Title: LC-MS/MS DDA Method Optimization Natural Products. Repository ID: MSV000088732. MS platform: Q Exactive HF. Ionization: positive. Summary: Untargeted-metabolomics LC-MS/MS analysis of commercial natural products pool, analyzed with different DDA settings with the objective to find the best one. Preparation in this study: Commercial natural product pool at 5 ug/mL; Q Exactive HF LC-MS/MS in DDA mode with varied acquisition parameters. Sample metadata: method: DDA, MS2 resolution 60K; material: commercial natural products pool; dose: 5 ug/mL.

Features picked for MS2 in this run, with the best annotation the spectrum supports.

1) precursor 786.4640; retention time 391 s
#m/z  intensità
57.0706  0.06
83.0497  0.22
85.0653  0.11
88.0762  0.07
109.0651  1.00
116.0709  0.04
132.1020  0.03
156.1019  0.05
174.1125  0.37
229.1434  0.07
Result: Level 2: Turimycin H-5 | C40H67NO14 | [M+H]+ | COC1C(O)CC(=O)OC(C)CC=CC=CC(O)C(C)CC(CC=O)C1OC1OC(C)C(OC2CC(C)(O)C(OC(=O)CC(C)C)C(C)O2)C(N(C)C)C1O.
Annotated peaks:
57.0706: C4H9+ (*CC(C)C)
83.0497: C5H7O+
85.0653: C5H9O+ (*C(=O)CC(C)C)
88.0762: C4H10NO+
109.0651: C7H9O+
116.0709: C5H10NO2+
132.1020: C6H14NO2+
156.1019: C8H14NO2+
174.1125: C8H16NO3+
229.1434: C12H21O4+ (*C1CC(C)(O)C(OC(=O)CC(C)C)C(C)O1)

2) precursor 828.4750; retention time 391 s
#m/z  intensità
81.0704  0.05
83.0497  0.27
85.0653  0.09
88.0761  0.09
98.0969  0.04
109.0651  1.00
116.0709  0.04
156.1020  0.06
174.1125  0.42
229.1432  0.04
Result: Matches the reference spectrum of josamycin. Formula C42H69NO15, ion [M+H]+, structure COC1C(OC(C)=O)CC(=O)OC(C)CC=CC=CC(O)C(C)CC(CC=O)C1OC1OC(C)C(OC2CC(C)(O)C(OC(=O)CC(C)C)C(C)O2)C(N(C)C)C1O. Stereochemistry is not determined.
Annotated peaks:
81.0704: C6H9+
83.0497: C5H7O+
85.0653: C5H9O+ (*C(=O)CC(C)C)
88.0761: C4H10NO+
98.0969: C6H12N+
109.0651: C7H9O+
116.0709: C5H10NO2+
156.1020: C8H14NO2+
174.1125: C8H16NO3+
229.1432: C12H21O4+ (*C1CC(C)(O)C(OC(=O)CC(C)C)C(C)O1)

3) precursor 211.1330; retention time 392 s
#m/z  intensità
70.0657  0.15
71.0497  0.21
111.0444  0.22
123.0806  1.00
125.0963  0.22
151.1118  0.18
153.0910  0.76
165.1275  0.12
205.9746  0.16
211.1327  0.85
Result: Formula only (level 4): ion C12H19O3+; adduct uncertain.
Annotated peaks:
71.0497: C4H7O+ loss of C8H12O2
111.0444: C6H7O2+ loss of C6H12O
123.0806: C8H11O+ loss of C4H8O2
125.0963: C8H13O+ loss of C4H6O2
151.1118: C10H15O+ loss of C2H4O2
153.0910: C9H13O2+ loss of C3H6O
165.1275: C11H17O+ loss of CH2O2
211.1327: C12H19O3+ precursor

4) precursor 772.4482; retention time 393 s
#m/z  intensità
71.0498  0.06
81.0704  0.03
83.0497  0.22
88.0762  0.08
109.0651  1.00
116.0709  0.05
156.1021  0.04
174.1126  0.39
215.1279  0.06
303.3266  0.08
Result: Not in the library, but it fragments like Turimycin H-5 (COC1C(O)CC(=O)OC(C)CC=CC=CC(O)C(C)CC(CC=O)C1OC1OC(C)C(OC2CC(C)(O)C(OC(=O)CC(C)C)C(C)O2)C(N(C)C)C1O) offset by -14.0157 = -CH2. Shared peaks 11, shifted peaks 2. So [M+H]+ of C39H65NO14. Most simply one CH2 fewer (demethylated form or lower homolog), position undetermined. The link is tentative.
Annotated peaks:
71.0498: C4H7O+
81.0704: C6H9+
83.0497: C5H7O+
88.0762: C4H10NO+
109.0651: C7H9O+
116.0709: C5H10NO2+
156.1021: C8H14NO2+
174.1126: C8H16NO3+
215.1279: C11H19O4+

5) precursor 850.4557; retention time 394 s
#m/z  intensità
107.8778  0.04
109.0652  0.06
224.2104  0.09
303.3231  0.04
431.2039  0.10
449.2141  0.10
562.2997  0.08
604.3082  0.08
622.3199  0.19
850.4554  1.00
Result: Likely formula C42H69NO15 ([M+Na]+, ion C42H69NNaO15+). Estimated probability 0.99.
Annotated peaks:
109.0652: C7H9O+
431.2039: C22H32NaO7+
562.2997: C28H45NNaO9+
604.3082: C30H47NNaO10+
622.3199: C30H49NNaO11+
850.4554: C42H69NNaO15+ precursor
Possible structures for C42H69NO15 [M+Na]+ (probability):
josamycin, COC1C(OC(C)=O)CC(=O)OC(C)CC=CC=CC(O)C(C)CC(CC=O)C1OC1OC(C)C(OC2CC(C)(O)C(OC(=O)CC(C)C)C(C)O2)C(N(C)C)C1O, p=0.30
COC1C(OC(C)=O)CC(=O)OC(C)CC=CC=CC(O)C(C)CC(CC=O)C1OC1OC(C)C(OC2CC(C)(OC(=O)CC(C)C)C(O)C(C)O2)C(N(C)C)C1O, p=0.08
none of these, p=0.62

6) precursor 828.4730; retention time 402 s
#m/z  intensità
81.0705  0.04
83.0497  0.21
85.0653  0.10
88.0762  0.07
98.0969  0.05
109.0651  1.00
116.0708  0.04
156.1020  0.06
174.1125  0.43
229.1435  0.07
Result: Neutral formula C42H69NO15 ([M+H]+); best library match josamycin, SMILES COC1C(OC(C)=O)CC(=O)OC(C)CC=CC=CC(O)C(C)CC(CC=O)C1OC1OC(C)C(OC2CC(C)(O)C(OC(=O)CC(C)C)C(C)O2)C(N(C)C)C1O.
Annotated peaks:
81.0705: C6H9+
83.0497: C5H7O+
85.0653: C5H9O+ (*C(=O)CC(C)C)
88.0762: C4H10NO+
98.0969: C6H12N+
109.0651: C7H9O+
116.0708: C5H10NO2+
156.1020: C8H14NO2+
174.1125: C8H16NO3+
229.1435: C12H21O4+ (*C1CC(C)(O)C(OC(=O)CC(C)C)C(C)O1)

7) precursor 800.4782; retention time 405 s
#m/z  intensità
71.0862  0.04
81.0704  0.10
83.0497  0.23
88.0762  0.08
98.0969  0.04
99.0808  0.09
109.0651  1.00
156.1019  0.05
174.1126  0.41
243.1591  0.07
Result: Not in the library, but it fragments like Turimycin H-5 (COC1C(O)CC(=O)OC(C)CC=CC=CC(O)C(C)CC(CC=O)C1OC1OC(C)C(OC2CC(C)(O)C(OC(=O)CC(C)C)C(C)O2)C(N(C)C)C1O) offset by +14.0157 = +CH2. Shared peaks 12, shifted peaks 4. Ion C41H70NO14+, neutral C41H69NO14. Reads as one more CH2 (methylated form or homolog).
Annotated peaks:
71.0862: C5H11+
81.0704: C6H9+
83.0497: C5H7O+
88.0762: C4H10NO+
98.0969: C6H12N+
99.0808: C6H11O+
109.0651: C7H9O+
156.1019: C8H14NO2+
174.1126: C8H16NO3+
243.1591: C13H23O4+

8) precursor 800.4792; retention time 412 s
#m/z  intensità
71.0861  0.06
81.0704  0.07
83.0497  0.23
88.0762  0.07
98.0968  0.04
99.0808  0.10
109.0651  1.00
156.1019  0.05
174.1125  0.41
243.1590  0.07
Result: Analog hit: Turimycin H-5 | COC1C(O)CC(=O)OC(C)CC=CC=CC(O)C(C)CC(CC=O)C1OC1OC(C)C(OC2CC(C)(O)C(OC(=O)CC(C)C)C(C)O2)C(N(C)C)C1O | [M+H]+ | delta +14.0157 | +CH2. 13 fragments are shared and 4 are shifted. Likely C41H69NO14, observed as [M+H]+. Suggests one more CH2 (methylated form or homolog).
Annotated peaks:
71.0861: C5H11+
81.0704: C6H9+
83.0497: C5H7O+
88.0762: C4H10NO+
98.0968: C6H12N+
99.0808: C6H11O+
109.0651: C7H9O+
156.1019: C8H14NO2+
174.1125: C8H16NO3+
243.1590: C13H23O4+
